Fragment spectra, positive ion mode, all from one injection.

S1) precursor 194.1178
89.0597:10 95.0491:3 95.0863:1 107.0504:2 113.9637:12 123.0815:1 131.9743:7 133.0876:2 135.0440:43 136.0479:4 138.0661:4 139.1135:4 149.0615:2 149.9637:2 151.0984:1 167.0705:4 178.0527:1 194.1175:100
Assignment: The ion is C11H16NO2+. Estimated probability 0.99. Retention 5.8 min.
Peak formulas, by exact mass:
  194.1175 C11H16NO2+ precursor
  135.0440 C8H7O2+
  107.0504 C7H7O+
  95.0491 C6H7O+

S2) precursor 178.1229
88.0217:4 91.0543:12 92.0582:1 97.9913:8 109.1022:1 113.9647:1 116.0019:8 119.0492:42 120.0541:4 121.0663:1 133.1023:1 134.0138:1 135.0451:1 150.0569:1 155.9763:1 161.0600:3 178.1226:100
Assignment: The ion is C11H16NO+. Estimated probability 1.00. Retention 5.8 min.
Peak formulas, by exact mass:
  178.1226 C11H16NO+ precursor
  119.0492 C8H7O+
  91.0543 C7H7+

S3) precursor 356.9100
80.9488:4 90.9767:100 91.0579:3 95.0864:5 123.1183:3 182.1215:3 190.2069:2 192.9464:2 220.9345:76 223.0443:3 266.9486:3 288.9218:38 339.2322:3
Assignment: Unassigned. Retention 5.9 min.

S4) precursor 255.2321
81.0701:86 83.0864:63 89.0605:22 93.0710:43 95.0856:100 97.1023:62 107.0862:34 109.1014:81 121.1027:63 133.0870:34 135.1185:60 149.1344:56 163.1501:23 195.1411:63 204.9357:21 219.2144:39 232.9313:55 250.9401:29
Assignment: The ion is C16H31O2+. Estimated probability 1.00. Retention 5.9 min.
Peak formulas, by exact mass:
  121.1027 C9H13+
  109.1014 C8H13+
  107.0862 C8H11+
  97.1023 C7H13+
  95.0856 C7H11+
  93.0710 C7H9+
  83.0864 C6H11+
  81.0701 C6H9+

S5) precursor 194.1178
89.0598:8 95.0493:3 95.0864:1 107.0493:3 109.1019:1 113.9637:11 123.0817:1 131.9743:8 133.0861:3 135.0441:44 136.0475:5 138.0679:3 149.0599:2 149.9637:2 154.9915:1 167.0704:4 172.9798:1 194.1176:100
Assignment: The ion is C11H16NO2+. Estimated probability 0.99. Retention 5.9 min.
Peak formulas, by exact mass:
  194.1176 C11H16NO2+ precursor
  149.0599 C9H9O2+
  135.0441 C8H7O2+
  107.0493 C7H7O+
  95.0493 C6H7O+

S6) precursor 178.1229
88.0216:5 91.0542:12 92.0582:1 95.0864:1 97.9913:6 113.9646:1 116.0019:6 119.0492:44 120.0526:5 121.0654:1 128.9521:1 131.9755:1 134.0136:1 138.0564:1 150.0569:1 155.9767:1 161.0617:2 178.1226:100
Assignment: The ion is C11H16NO+. Estimated probability 1.00. Retention 5.9 min.
Peak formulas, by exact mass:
  178.1226 C11H16NO+ precursor
  119.0492 C8H7O+
  91.0542 C7H7+

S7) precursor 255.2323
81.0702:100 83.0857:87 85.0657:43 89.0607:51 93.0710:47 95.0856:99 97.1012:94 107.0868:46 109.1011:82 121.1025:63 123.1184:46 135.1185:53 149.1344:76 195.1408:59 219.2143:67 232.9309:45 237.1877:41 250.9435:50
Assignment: The ion is C16H31O2+. Class: Fatty Acyls. Estimated probability 1.00. Retention 6.0 min.
Peak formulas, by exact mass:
  121.1025 C9H13+
  109.1011 C8H13+
  107.0868 C8H11+
  97.1012 C7H13+
  95.0856 C7H11+
  93.0710 C7H9+
  85.0657 C5H9O+
  83.0857 C6H11+
  81.0702 C6H9+

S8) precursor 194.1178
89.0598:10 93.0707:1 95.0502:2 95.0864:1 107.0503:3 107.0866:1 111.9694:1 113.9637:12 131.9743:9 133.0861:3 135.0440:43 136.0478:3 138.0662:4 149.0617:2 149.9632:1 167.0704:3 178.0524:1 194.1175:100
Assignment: The ion is C11H16NO2+. Estimated probability 0.99. Retention 6.0 min.
Peak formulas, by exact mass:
  194.1175 C11H16NO2+ precursor
  135.0440 C8H7O2+
  107.0503 C7H7O+
  95.0502 C6H7O+

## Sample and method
MS platform: Q Exactive
Preparation in this study: Hair follicle extracts analysed by LC-MS/MS on a Q Exactive (untargeted); targeted detection on a triple quadrupole.
Run type: standard
Study: hair follicles propimycin detection
